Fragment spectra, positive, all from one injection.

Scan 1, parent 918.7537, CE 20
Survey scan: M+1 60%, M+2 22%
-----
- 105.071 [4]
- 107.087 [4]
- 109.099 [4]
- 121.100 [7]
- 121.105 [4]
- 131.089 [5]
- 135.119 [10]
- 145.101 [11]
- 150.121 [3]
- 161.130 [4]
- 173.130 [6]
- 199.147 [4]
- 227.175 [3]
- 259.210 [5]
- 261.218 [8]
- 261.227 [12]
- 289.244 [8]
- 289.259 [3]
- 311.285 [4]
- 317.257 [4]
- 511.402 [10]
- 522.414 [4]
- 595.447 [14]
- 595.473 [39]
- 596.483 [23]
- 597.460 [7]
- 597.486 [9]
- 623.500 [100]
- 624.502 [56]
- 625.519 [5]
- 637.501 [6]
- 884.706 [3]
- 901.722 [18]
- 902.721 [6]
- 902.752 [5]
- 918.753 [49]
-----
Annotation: Composition C59H100NO6+; not identified further. Class: Glycerolipids. Eluted at 7.6 min.
Peaks: 145.101 C11H13+; 511.402 C30H55O6+; 522.414 C31H56NO5+; 595.473 C39H63O4+; 596.483 C35H66NO6+; 623.500 C41H67O4+; 624.502 C40H66NO4+; 625.519 C41H69O4+; 901.722 C59H97O6+ (loss of NH3); 902.721 C58H96NO6+ (loss of CH4); 918.753 C59H100NO6+ (precursor)

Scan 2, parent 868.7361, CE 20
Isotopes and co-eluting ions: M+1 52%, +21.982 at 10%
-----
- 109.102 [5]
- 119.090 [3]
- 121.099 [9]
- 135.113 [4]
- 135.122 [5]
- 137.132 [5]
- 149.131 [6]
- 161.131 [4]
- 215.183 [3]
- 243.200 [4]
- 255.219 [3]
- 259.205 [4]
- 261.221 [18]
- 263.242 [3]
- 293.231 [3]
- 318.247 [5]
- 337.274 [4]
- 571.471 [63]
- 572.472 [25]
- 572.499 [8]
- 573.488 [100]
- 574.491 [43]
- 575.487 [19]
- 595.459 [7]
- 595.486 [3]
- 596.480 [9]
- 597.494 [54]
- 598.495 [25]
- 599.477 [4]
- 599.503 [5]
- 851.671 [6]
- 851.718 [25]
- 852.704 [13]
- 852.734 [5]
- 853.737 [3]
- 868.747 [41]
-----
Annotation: Composition C55H98NO6+; not identified further. Class: Glycerolipids. Eluted at 7.6 min.
Peaks: 109.102 C8H13+; 137.132 C10H17+; 161.131 C12H17+; 259.205 C18H27O+; 261.221 C18H29O+; 571.471 C37H63O4+; 572.499 C37H66NO3+; 573.488 C37H65O4+; 599.503 C39H67O4+; 851.718 C55H95O6+ (loss of NH3); 852.704 C54H94NO6+ (loss of CH4); 868.747 C55H98NO6+ (precursor)

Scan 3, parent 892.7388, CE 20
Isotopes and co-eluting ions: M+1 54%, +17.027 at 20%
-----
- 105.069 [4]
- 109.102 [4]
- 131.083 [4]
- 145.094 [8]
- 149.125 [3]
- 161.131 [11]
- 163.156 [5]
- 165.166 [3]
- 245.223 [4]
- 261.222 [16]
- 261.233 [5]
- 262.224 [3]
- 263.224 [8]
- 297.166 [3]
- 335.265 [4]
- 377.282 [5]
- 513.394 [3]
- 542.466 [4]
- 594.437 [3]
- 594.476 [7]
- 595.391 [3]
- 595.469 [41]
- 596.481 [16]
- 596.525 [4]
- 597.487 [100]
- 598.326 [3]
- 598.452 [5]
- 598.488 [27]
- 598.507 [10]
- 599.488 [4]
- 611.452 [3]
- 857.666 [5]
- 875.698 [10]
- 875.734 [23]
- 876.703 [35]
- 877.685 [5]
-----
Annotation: Composition C57H98NO6+; not identified further. Class: Glycerolipids. Eluted at 7.6 min.
Peaks: 105.069 C8H9+; 261.222 C18H29O+; 377.282 C27H37O+; 594.476 C35H64NO6+; 595.469 C39H63O4+; 596.525 C36H70NO5+; 597.487 C39H65O4+; 598.452 C37H60NO5+; 598.507 C35H68NO6+; 876.703 C56H94NO6+ (loss of CH4)

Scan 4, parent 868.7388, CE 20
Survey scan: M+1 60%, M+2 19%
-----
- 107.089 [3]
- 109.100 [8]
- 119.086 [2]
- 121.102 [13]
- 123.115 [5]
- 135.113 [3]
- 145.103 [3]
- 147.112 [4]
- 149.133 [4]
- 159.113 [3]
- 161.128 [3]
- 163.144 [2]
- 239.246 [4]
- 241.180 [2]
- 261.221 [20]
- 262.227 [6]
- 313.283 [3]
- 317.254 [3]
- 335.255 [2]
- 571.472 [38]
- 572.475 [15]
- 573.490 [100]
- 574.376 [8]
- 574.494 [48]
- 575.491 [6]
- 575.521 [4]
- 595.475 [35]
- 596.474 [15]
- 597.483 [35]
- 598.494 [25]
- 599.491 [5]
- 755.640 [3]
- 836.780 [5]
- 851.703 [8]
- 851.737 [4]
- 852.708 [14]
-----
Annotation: [M+NH4]+ of TG 52:6, C55H94O6 (rule-based lipid annotation). Only the total of carbons and double bonds is known. Eluted at 7.6 min.
Peaks: 109.100 C8H13+; 149.133 C11H17+; 261.221 C18H29O+; 571.472 C37H63O4+; 573.490 C37H65O4+; 595.475 C39H63O4+; 596.474 C38H62NO4+; 597.483 C39H65O4+; 852.708 C54H94NO6+ (loss of CH4)

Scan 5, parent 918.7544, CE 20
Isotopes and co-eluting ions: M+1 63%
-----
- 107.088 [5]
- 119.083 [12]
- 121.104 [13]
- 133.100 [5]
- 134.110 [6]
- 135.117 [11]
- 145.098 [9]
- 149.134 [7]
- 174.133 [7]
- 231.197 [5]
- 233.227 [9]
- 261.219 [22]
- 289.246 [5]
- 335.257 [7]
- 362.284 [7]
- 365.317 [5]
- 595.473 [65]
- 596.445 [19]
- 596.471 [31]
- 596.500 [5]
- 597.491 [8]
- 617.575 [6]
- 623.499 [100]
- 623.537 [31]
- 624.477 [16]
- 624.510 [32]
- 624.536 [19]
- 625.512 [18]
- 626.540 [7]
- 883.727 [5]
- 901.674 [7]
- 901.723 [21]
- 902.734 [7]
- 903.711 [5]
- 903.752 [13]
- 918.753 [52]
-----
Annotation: Composition C59H100NO6+; not identified further. Class: Glycerolipids. Eluted at 7.6 min.
Peaks: 133.100 C10H13+; 149.134 C11H17+; 231.197 C13H27O3+; 233.227 C17H29+; 261.219 C18H29O+; 335.257 C21H35O3+; 362.284 C26H36N+; 365.317 C27H41+; 595.473 C39H63O4+; 596.471 C38H62NO4+; 596.500 C39H66NO3+; 597.491 C39H65O4+; 617.575 C37H77O6+; 623.499 C41H67O4+; 623.537 C42H71O3+; 624.536 C41H70NO3+; 626.540 C37H72NO6+; 883.727 C59H95O5+ (loss of H2O + NH3); 901.723 C59H97O6+ (loss of NH3); 918.753 C59H100NO6+ (precursor)

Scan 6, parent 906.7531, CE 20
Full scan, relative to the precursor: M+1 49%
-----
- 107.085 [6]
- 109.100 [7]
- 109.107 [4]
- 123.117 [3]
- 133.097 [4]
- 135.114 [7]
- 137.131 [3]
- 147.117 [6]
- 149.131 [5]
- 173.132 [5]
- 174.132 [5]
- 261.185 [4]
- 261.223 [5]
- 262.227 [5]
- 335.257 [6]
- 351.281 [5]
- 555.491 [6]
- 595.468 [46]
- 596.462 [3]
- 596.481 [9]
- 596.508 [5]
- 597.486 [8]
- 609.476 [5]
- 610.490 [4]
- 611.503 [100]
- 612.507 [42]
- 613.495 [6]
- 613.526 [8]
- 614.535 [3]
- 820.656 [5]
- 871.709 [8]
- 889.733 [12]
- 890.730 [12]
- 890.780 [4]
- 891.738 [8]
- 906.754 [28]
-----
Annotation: [M+NH4]+ of TG 55:8, C58H96O6 (rule-based lipid annotation). Sum composition; the individual chains are not resolved. Eluted at 7.6 min.
Peaks: 107.085 C8H11+; 109.100 C8H13+; 147.117 C11H15+; 149.131 C11H17+; 173.132 C13H17+; 261.223 C18H29O+; 335.257 C21H35O3+; 555.491 C41H63+; 595.468 C39H63O4+; 596.508 C39H66NO3+; 597.486 C39H65O4+; 611.503 C40H67O4+; 889.733 C58H97O6+ (loss of NH3); 890.730 C57H96NO6+ (loss of CH4); 906.754 C58H100NO6+ (precursor)

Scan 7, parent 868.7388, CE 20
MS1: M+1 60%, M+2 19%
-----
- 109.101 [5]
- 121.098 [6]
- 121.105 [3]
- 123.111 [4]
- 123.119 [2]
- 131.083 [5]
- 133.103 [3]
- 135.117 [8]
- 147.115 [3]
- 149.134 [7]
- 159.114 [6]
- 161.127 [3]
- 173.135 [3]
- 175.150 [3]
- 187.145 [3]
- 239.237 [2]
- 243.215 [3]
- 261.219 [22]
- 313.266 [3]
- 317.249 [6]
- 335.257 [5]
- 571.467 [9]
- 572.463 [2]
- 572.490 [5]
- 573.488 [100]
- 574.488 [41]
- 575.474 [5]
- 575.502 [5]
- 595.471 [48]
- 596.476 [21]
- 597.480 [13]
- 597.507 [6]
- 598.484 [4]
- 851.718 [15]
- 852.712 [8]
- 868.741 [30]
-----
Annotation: Composition C55H98NO6+; not identified further. Class: Glycerolipids. Eluted at 7.6 min.
Peaks: 109.101 C8H13+; 149.134 C11H17+; 261.219 C18H29O+; 317.249 C21H33O2+; 335.257 C21H35O3+; 571.467 C37H63O4+; 572.490 C33H66NO6+; 573.488 C37H65O4+; 574.488 C36H64NO4+; 575.502 C37H67O4+; 595.471 C39H63O4+; 597.507 C36H69O6+; 851.718 C55H95O6+ (loss of NH3); 852.712 C54H94NO6+ (loss of CH4); 868.741 C55H98NO6+ (precursor)

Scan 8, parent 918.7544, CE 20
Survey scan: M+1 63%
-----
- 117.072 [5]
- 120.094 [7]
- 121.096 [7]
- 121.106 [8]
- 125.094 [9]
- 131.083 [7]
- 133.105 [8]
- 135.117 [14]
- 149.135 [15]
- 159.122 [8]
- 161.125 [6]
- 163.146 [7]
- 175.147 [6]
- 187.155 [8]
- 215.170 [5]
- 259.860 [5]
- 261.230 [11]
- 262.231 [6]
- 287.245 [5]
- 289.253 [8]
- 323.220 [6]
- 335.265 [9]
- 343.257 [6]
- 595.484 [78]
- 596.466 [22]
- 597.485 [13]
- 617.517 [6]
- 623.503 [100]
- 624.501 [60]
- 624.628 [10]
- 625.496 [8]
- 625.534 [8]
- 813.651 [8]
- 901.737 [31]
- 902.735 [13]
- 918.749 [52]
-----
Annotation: Composition C59H100NO6+; not identified further. Class: Glycerolipids. Eluted at 7.6 min.
Peaks: 163.146 C12H19+; 175.147 C13H19+; 289.253 C20H33O+; 323.220 C19H31O4+; 596.466 C38H62NO4+; 597.485 C39H65O4+; 617.517 C39H69O5+; 623.503 C41H67O4+; 624.501 C40H66NO4+; 624.628 C40H82NO3+; 901.737 C59H97O6+ (loss of NH3); 918.749 C59H100NO6+ (precursor)

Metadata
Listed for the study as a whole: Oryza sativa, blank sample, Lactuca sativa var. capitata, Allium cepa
Acquired on: Waters Xevo G2 Q-Tof
Sample: organism: Actinidia deliciosa; tissue: fruit storage parenchyma(fruit flesh)
Study: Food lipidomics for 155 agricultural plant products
